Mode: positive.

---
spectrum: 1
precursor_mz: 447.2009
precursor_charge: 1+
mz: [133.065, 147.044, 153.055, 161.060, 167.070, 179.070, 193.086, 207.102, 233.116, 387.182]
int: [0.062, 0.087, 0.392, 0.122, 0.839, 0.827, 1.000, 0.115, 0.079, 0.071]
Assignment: The ion is C24H31O8+. Class: Diarylheptanoids. Elutes at 218 s.
Peaks:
- 133.065 C9H9O+
- 147.044 C9H7O2+
- 153.055 C8H9O3+
- 161.060 C10H9O2+
- 167.070 C9H11O3+
- 179.070 C10H11O3+
- 193.086 C11H13O3+
- 207.102 C12H15O3+
- 387.182 C22H27O6+ (loss of C2H4O2)

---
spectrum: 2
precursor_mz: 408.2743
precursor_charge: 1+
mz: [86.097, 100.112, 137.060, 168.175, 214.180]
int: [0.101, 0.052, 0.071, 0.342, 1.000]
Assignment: Formula only (level 4): ion C23H38NO5+; adduct uncertain. Elutes at 220 s.
Peaks:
- 86.097 C5H12N+
- 100.112 C6H14N+
- 168.175 C11H22N+
- 214.180 C12H24NO2+

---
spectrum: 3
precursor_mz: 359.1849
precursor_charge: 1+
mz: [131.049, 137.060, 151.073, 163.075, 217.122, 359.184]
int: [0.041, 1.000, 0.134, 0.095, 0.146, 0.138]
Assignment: The ion is C21H27O5+. Elutes at 204 s.
Peaks:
- 131.049 C9H7O+
- 163.075 C10H11O2+
- 217.122 C14H17O2+
- 359.184 C21H27O5+ precursor

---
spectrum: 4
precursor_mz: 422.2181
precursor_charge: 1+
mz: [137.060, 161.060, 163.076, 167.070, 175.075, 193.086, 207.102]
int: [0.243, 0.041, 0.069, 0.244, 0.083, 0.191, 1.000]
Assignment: C22H32NO7+; most likely C22H28O7 as [M+NH4]+. No structure assigned. Class: Diarylheptanoids. Elutes at 211 s.
Peaks:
- 161.060 C10H9O2+
- 163.076 C10H11O2+
- 167.070 C9H11O3+
- 175.075 C11H11O2+
- 193.086 C11H13O3+
- 207.102 C12H15O3+
Possible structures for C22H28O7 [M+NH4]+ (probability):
- COc1cc(CCC(O)CC(=O)CCc2cc(OC)c(O)c(OC)c2)ccc1O, p=43%
- other, p=57%

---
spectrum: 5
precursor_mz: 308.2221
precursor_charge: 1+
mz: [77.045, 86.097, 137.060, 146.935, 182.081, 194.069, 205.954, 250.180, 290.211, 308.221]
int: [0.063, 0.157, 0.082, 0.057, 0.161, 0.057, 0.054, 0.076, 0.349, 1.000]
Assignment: The ion is C18H30NO3+. Elutes at 210 s.
Peaks:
- 86.097 C5H12N+
- 182.081 C9H12NO3+
- 250.180 C15H24NO2+ (loss of C3H6O)
- 290.211 C18H28NO2+ (loss of H2O)
- 308.221 C18H30NO3+ precursor

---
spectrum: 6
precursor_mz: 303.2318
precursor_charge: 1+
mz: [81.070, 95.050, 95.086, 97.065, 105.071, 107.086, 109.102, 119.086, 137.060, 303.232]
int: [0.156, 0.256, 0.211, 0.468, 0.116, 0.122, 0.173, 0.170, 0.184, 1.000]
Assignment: The ion is C20H31O2+. Elutes at 223 s.
Peaks:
- 81.070 C6H9+
- 95.050 C6H7O+
- 95.086 C7H11+
- 97.065 C6H9O+
- 105.071 C8H9+
- 107.086 C8H11+
- 109.102 C8H13+
- 119.086 C9H11+
- 303.232 C20H31O2+ precursor

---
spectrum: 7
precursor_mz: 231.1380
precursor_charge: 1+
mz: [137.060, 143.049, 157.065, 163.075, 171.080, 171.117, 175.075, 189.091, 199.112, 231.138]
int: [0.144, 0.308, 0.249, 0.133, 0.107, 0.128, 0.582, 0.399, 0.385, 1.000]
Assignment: Level 3: related to the [M+H-2H2O]+ ion of 6-Gingerol, CCCCCC(O)CC(=O)CCc1ccc(O)c(OC)c1, with -C2H4 (-28.0313 Da). Ion formula C15H19O2+. The formula is firmer than the structure. Elutes at 214 s.
Peaks:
- 143.049 C10H7O+ (loss of C5H12O)
- 157.065 C11H9O+ (loss of C4H10O)
- 163.075 C10H11O2+ (loss of C5H8)
- 171.080 C12H11O+ (loss of C3H8O)
- 171.117 C13H15+ (loss of C2H4O2)
- 175.075 C11H11O2+ (loss of C4H8)
- 189.091 C12H13O2+ (loss of C3H6)
- 199.112 C14H15O+ (loss of CH4O)
- 231.138 C15H19O2+ precursor

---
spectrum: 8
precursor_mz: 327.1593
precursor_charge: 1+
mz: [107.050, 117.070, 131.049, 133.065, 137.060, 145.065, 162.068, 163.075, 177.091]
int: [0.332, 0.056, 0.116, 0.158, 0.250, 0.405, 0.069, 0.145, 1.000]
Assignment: The ion is C20H23O4+. Elutes at 211 s.
Peaks:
- 107.050 C7H7O+
- 117.070 C9H9+
- 131.049 C9H7O+
- 133.065 C9H9O+
- 145.065 C10H9O+
- 163.075 C10H11O2+
- 177.091 C11H13O2+

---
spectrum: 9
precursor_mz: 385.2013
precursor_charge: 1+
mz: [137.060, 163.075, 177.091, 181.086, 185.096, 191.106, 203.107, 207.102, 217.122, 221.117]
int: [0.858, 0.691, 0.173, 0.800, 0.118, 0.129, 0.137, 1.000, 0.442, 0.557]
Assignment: The ion is C23H29O5+. Elutes at 224 s.
Peaks:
- 163.075 C10H11O2+
- 177.091 C11H13O2+
- 181.086 C10H13O3+
- 185.096 C13H13O+
- 191.106 C12H15O2+
- 203.107 C13H15O2+
- 207.102 C12H15O3+
- 217.122 C14H17O2+
- 221.117 C13H17O3+

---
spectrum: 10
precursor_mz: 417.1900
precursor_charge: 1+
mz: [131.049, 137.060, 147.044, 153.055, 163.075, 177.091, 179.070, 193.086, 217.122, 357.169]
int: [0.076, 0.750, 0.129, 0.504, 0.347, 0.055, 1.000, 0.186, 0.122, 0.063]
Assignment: The ion is C23H29O7+. Class: Diarylheptanoids. Elutes at 215 s.
Peaks:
- 131.049 C9H7O+
- 147.044 C9H7O2+
- 153.055 C8H9O3+
- 163.075 C10H11O2+
- 177.091 C11H13O2+
- 179.070 C10H11O3+
- 193.086 C11H13O3+
- 217.122 C14H17O2+
- 357.169 C21H25O5+ (loss of C2H4O2)

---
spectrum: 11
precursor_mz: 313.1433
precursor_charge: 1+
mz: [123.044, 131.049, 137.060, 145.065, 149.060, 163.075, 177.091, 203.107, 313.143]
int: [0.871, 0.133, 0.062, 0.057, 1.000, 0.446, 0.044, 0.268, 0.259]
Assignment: The ion is C19H21O4+. Elutes at 203 s.
Peaks:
- 123.044 C7H7O2+
- 131.049 C9H7O+
- 145.065 C10H9O+
- 149.060 C9H9O2+
- 163.075 C10H11O2+
- 177.091 C11H13O2+
- 203.107 C13H15O2+
- 313.143 C19H21O4+ precursor

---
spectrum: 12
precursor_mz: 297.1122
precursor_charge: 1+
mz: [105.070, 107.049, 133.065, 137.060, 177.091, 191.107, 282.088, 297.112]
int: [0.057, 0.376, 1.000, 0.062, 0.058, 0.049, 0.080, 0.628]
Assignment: The ion is C18H17O4+. Elutes at 209 s.
Peaks:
- 105.070 C8H9+
- 107.049 C7H7O+
- 133.065 C9H9O+
- 177.091 C11H13O2+
- 297.112 C18H17O4+ precursor

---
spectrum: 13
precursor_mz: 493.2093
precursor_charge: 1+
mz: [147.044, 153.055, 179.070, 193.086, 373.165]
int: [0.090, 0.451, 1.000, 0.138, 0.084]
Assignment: C25H33O10+; most likely C25H32O10 as [M+H]+. No structure assigned. Elutes at 230 s.
Peaks:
- 147.044 C9H7O2+
- 153.055 C8H9O3+
- 179.070 C10H11O3+
- 193.086 C11H13O3+
- 373.165 C21H25O6+
Possible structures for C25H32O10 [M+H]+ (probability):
- COc1cc(CCC(CC(CCc2cc(O)c(O)c(OC)c2)OC(C)=O)OC(C)=O)cc(O)c1O (in silico), p=11%
- COc1cc(CCC(CC(CCc2ccc(O)c(OC)c2O)OC(C)=O)OC(C)=O)cc(O)c1O, p=5%
- other, p=84%

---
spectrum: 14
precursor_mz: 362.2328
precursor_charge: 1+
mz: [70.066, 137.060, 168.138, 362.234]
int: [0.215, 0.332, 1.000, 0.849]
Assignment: The ion is C21H32NO4+. Elutes at 210 s.
Peaks:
- 70.066 C4H8N+
- 168.138 C10H18NO+
- 362.234 C21H32NO4+ precursor

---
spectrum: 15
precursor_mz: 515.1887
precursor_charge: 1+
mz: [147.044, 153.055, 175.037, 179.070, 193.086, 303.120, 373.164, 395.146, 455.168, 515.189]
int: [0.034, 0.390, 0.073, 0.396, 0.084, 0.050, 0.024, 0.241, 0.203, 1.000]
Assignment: C25H32NaO10+; most likely C25H32O10 as [M+Na]+. No structure assigned. Class: Diarylheptanoids. Elutes at 228 s.
Peaks:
- 147.044 C9H7O2+
- 153.055 C8H9O3+
- 175.037 C8H8NaO3+
- 179.070 C10H11O3+
- 193.086 C11H13O3+
- 303.120 C15H20NaO5+
- 373.164 C19H26NaO6+
- 395.146 C21H24NaO6+
- 455.168 C23H28NaO8+ (loss of C2H4O2)
- 515.189 C25H32NaO10+ precursor
Possible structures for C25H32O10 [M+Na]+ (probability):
- COc1cc(CCC(CC(CCc2cc(O)c(O)c(OC)c2)OC(C)=O)OC(C)=O)cc(O)c1O (in silico), p=14%
- COc1cc(CCC(CC(CCc2ccc(O)c(OC)c2O)OC(C)=O)OC(C)=O)cc(O)c1O, p=11%
- other, p=75%

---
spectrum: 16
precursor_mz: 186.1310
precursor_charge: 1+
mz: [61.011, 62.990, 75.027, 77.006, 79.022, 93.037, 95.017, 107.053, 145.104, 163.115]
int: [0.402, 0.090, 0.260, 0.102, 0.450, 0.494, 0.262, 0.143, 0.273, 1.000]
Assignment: Unknown. Elutes at 210 s.

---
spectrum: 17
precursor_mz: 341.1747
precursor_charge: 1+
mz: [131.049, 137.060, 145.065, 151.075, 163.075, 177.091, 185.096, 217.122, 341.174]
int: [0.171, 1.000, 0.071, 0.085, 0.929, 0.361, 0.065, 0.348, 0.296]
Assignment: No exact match. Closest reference: Secoisolariciresinol, COc1cc(CC(CO)C(CO)Cc2ccc(O)c(OC)c2)ccc1O ([M+H-2H2O]+ 327.1591), shifted by +14.0157 (+CH2). That gives C21H25O4+. The formula is firmer than the structure. Elutes at 205 s.
Peaks:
- 131.049 C9H7O+
- 145.065 C10H9O+
- 151.075 C9H11O2+
- 163.075 C10H11O2+
- 177.091 C11H13O2+
- 185.096 C13H13O+
- 217.122 C14H17O2+
- 341.174 C21H25O4+ precursor

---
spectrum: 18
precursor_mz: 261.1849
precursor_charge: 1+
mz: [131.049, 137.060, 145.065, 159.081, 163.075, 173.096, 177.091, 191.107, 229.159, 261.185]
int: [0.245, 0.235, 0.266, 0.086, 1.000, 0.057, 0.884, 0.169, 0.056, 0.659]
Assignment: The ion is C17H25O2+. Class: Phenols. Elutes at 203 s.
Peaks:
- 131.049 C9H7O+
- 145.065 C10H9O+
- 159.081 C11H11O+
- 163.075 C10H11O2+ (loss of C7H14)
- 173.096 C12H13O+ (loss of C5H12O)
- 177.091 C11H13O2+ (loss of C6H12)
- 191.107 C12H15O2+ (loss of C5H10)
- 229.159 C16H21O+ (loss of CH4O)
- 261.185 C17H25O2+ precursor

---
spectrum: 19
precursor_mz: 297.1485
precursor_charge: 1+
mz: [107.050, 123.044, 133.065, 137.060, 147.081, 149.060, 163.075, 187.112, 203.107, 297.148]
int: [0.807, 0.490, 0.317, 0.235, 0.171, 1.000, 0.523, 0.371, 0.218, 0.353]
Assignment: The ion is C19H21O3+. Elutes at 220 s.
Peaks:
- 107.050 C7H7O+
- 123.044 C7H7O2+
- 133.065 C9H9O+
- 147.081 C10H11O+
- 149.060 C9H9O2+
- 163.075 C10H11O2+
- 187.112 C13H15O+
- 203.107 C13H15O2+ (loss of C6H6O)
- 297.148 C19H21O3+ precursor

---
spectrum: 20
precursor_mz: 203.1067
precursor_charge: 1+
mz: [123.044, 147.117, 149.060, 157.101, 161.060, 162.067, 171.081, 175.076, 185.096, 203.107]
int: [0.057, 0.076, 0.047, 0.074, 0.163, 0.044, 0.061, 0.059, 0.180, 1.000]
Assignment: The ion is C13H15O2+. Elutes at 204 s.
Peaks:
- 123.044 C7H7O2+ (loss of C6H8)
- 147.117 C11H15+ (loss of C2O2)
- 149.060 C9H9O2+ (loss of C4H6)
- 157.101 C12H13+ (loss of CH2O2)
- 161.060 C10H9O2+ (loss of C3H6)
- 162.067 C10H10O2+•
- 171.081 C12H11O+ (loss of CH4O)
- 175.076 C11H11O2+ (loss of C2H4)
- 185.096 C13H13O+ (loss of H2O)
- 203.107 C13H15O2+ precursor

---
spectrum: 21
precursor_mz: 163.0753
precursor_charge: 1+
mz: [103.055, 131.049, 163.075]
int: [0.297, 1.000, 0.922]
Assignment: C10H11O2+; most likely C10H10O2 as [M+H]+. No structure assigned. Elutes at 202 s.
Peaks:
- 103.055 C8H7+ (loss of C2H4O2)
- 131.049 C9H7O+ (loss of CH4O)
- 163.075 C10H11O2+ precursor
Possible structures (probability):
- 2-benzylidene-3-methoxyoxirane, COC1OC1=Cc1ccccc1 as [M+H]+, p=7%
- 1-methoxy-3-methylidene-1H-2-benzofuran, C=C1OC(OC)c2ccccc21 as [M+H]+, p=5%
- 2-(3-hydroxyprop-1-en-1-yl)-6-methoxyphenol, COc1cccc(C=CCO)c1O as [M+H-H2O]+, p=4%
- other, p=84%

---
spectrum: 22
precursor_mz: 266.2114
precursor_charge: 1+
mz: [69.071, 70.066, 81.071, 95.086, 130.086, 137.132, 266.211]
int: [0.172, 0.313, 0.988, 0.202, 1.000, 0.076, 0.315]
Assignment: C16H28NO2+; most likely C16H27NO2 as [M+H]+. No structure assigned. Elutes at 206 s.
Peaks:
- 69.071 C5H9+
- 70.066 C4H8N+
- 81.071 C6H9+
- 95.086 C7H11+
- 130.086 C6H12NO2+
- 137.132 C10H17+
- 266.211 C16H28NO2+ precursor
Possible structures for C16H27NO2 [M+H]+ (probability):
- CC(C)=CCCC(C)=CCOC(=O)CN1CCCC1 (in silico), p=8%
- CC(C)=CCCC(C)=CCN1CCCCC1C(=O)O (in silico), p=3%
- other, p=89%

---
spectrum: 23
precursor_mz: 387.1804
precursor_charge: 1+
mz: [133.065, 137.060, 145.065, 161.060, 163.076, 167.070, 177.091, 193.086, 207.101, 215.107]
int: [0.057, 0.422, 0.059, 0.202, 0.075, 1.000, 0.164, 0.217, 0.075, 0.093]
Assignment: The ion is C22H27O6+. Elutes at 208 s.
Peaks:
- 133.065 C9H9O+
- 145.065 C10H9O+
- 161.060 C10H9O2+
- 163.076 C10H11O2+
- 167.070 C9H11O3+
- 177.091 C11H13O2+
- 193.086 C11H13O3+
- 207.101 C12H15O3+
- 215.107 C14H15O2+

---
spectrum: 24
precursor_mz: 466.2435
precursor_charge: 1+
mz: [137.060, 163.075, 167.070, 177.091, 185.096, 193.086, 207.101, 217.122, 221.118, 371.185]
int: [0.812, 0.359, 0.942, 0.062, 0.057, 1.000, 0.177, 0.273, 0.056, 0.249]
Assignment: C24H36NO8+; most likely C24H32O8 as [M+NH4]+. No structure assigned. Class: Diarylheptanoids. Elutes at 230 s.
Peaks:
- 163.075 C10H11O2+
- 167.070 C9H11O3+
- 177.091 C11H13O2+
- 185.096 C13H13O+
- 193.086 C11H13O3+
- 207.101 C12H15O3+
- 217.122 C14H17O2+
- 221.118 C13H17O3+
- 371.185 C22H27O5+ (loss of C2H9NO3)
Possible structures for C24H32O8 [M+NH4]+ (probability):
- COc1cc(CCC(CC(O)CCc2cc(OC)c(O)c(OC)c2)OC(C)=O)ccc1O (in silico), p=7%
- COc1cc(CCC(O)CC(CCc2cc(OC)c(O)c(OC)c2)OC(C)=O)ccc1O (in silico), p=3%
- other, p=90%

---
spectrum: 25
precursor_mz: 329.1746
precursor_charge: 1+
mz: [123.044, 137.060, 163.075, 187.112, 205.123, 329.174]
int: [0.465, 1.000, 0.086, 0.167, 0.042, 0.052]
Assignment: The ion is C20H25O4+. Elutes at 227 s.
Peaks:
- 123.044 C7H7O2+
- 163.075 C10H11O2+
- 187.112 C13H15O+
- 205.123 C13H17O2+
- 329.174 C20H25O4+ precursor

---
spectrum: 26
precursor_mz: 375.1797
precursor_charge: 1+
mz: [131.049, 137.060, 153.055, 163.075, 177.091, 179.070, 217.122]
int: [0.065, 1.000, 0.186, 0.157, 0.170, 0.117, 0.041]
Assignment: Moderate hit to Hexahydrocurcumin, COc1cc(CCC(=O)CC(O)CCc2ccc(O)c(OC)c2)ccc1O; C21H26O6 as [M+H]+. The formula is firmer than the structure. Class: Phenylpropanoids and polyketides / Diarylheptanoids. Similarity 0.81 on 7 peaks. Elutes at 214 s.
Peaks:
- 131.049 C9H7O+
- 163.075 C10H11O2+
- 177.091 C11H13O2+
- 179.070 C10H11O3+

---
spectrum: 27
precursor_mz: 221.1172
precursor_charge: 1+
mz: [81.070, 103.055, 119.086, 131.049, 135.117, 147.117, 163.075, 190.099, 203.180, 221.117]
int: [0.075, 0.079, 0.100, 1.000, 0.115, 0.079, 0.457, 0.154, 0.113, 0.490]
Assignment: The ion is C13H17O3+. Elutes at 217 s.
Peaks:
- 81.070 C6H9+
- 103.055 C8H7+
- 119.086 C9H11+
- 131.049 C9H7O+ (loss of C4H10O2)
- 135.117 C10H15+ (loss of C3H2O3)
- 147.117 C11H15+ (loss of C2H2O3)
- 163.075 C10H11O2+ (loss of C3H6O)
- 190.099 C12H14O2+•
- 221.117 C13H17O3+ precursor

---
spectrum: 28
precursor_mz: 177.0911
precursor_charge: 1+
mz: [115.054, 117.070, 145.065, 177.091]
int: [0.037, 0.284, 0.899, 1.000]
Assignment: The ion is C11H13O2+. Elutes at 220 s.
Peaks:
- 115.054 C9H7+ (loss of C2H6O2)
- 117.070 C9H9+ (loss of C2H4O2)
- 145.065 C10H9O+ (loss of CH4O)
- 177.091 C11H13O2+ precursor

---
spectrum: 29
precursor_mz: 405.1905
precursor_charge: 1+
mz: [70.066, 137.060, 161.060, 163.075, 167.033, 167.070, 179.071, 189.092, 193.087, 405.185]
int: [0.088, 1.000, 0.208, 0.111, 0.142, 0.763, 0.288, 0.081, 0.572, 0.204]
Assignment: C22H29O7+; most likely C22H28O7 as [M+H]+. No structure assigned. Class: Diarylheptanoids. Elutes at 208 s.
Peaks:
- 161.060 C10H9O2+
- 163.075 C10H11O2+
- 167.033 C8H7O4+
- 167.070 C9H11O3+
- 179.071 C10H11O3+
- 189.092 C12H13O2+
- 193.087 C11H13O3+
Possible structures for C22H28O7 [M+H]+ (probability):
- COc1cc(CCC(=O)CC(O)CCc2cc(OC)c(O)c(OC)c2)ccc1O, p=47%
- other, p=53%

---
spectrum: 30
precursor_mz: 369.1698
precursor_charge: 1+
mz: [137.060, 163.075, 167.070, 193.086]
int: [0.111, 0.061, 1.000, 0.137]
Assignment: The ion is C22H25O5+. Elutes at 211 s.
Peaks:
- 163.075 C10H11O2+
- 167.070 C9H11O3+
- 193.086 C11H13O3+

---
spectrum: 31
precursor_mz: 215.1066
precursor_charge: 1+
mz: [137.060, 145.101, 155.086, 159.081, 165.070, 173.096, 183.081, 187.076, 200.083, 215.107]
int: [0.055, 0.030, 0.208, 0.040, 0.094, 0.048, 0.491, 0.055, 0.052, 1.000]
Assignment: The ion is C14H15O2+. Elutes at 214 s.
Peaks:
- 145.101 C11H13+ (loss of C3H2O2)
- 155.086 C12H11+ (loss of C2H4O2)
- 159.081 C11H11O+ (loss of C3H4O)
- 165.070 C13H9+ (loss of CH6O2)
- 173.096 C12H13O+ (loss of C2H2O)
- 183.081 C13H11O+ (loss of CH4O)
- 187.076 C12H11O2+ (loss of C2H4)
- 200.083 C13H12O2+•
- 215.107 C14H15O2+ precursor

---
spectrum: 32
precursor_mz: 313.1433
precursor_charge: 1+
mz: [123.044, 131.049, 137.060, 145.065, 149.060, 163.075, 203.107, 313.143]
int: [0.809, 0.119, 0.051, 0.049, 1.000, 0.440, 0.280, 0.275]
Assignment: The ion is C19H21O4+. Elutes at 228 s.
Peaks:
- 123.044 C7H7O2+
- 131.049 C9H7O+
- 145.065 C10H9O+
- 149.060 C9H9O2+
- 163.075 C10H11O2+
- 203.107 C13H15O2+
- 313.143 C19H21O4+ precursor

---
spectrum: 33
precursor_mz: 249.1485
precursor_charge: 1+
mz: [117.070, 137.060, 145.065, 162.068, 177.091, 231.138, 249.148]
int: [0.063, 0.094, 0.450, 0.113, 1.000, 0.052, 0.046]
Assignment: The ion is C15H21O3+. Elutes at 214 s.
Peaks:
- 117.070 C9H9+
- 145.065 C10H9O+
- 162.068 C10H10O2+•
- 177.091 C11H13O2+ (loss of C4H8O)
- 231.138 C15H19O2+ (loss of H2O)
- 249.148 C15H21O3+ precursor

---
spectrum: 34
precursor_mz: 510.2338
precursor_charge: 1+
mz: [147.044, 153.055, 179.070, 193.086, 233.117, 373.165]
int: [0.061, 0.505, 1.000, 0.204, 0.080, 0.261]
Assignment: C25H36NO10+; most likely C25H32O10 as [M+NH4]+. No structure assigned. Elutes at 226 s.
Peaks:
- 147.044 C9H7O2+
- 153.055 C8H9O3+
- 179.070 C10H11O3+
- 193.086 C11H13O3+
- 233.117 C14H17O3+
- 373.165 C21H25O6+
Possible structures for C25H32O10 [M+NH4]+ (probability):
- COc1cc(CCC(CC(CCc2cc(O)c(O)c(OC)c2)OC(C)=O)OC(C)=O)cc(O)c1O (in silico), p=7%
- COc1cc(CCC(CC(CCc2ccc(O)c(OC)c2O)OC(C)=O)OC(C)=O)cc(O)c1O, p=6%
- other, p=87%

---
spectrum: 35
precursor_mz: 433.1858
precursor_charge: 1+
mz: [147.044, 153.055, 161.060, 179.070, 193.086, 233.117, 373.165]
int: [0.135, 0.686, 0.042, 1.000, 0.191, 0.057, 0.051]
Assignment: C23H29O8+; most likely C23H28O8 as [M+H]+. No structure assigned. Class: Diarylheptanoids. Elutes at 226 s.
Peaks:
- 147.044 C9H7O2+
- 153.055 C8H9O3+
- 161.060 C10H9O2+
- 179.070 C10H11O3+
- 193.086 C11H13O3+
- 233.117 C14H17O3+
- 373.165 C21H25O6+ (loss of C2H4O2)

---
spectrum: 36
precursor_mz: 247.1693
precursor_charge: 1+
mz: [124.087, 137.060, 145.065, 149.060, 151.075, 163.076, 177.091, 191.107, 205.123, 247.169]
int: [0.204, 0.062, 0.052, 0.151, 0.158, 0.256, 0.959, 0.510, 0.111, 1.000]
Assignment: The ion is C16H23O2+. Elutes at 225 s.
Peaks:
- 145.065 C10H9O+
- 149.060 C9H9O2+ (loss of C7H14)
- 151.075 C9H11O2+ (loss of C7H12)
- 163.076 C10H11O2+ (loss of C6H12)
- 177.091 C11H13O2+ (loss of C5H10)
- 191.107 C12H15O2+ (loss of C4H8)
- 205.123 C13H17O2+ (loss of C3H6)
- 247.169 C16H23O2+ precursor
Possible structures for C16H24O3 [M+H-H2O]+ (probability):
- CCCCCC(O)C=Cc1ccc(OC)c(OC)c1 (in silico), p=14%
- other, p=86%

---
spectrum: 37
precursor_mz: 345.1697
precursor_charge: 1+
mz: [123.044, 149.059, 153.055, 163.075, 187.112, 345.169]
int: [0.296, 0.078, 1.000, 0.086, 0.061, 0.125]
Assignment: The ion is C20H25O5+. Elutes at 208 s.
Peaks:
- 123.044 C7H7O2+
- 149.059 C9H9O2+
- 153.055 C8H9O3+
- 163.075 C10H11O2+
- 187.112 C13H15O+
- 345.169 C20H25O5+ precursor

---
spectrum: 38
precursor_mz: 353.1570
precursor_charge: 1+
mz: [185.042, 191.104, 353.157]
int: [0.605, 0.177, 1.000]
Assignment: C16H26NaO7+; most likely C16H26O7 as [M+Na]+. No structure assigned. Elutes at 214 s.
Peaks:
- 185.042 C6H10NaO5+
- 191.104 C10H16NaO2+
- 353.157 C16H26NaO7+ precursor

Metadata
Source given for the study: Homo sapiens
Mass spectrometer: Q Exactive
Extract: methanol-water (1:1)
Method: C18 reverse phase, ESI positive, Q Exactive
Material: food: ginger
Study: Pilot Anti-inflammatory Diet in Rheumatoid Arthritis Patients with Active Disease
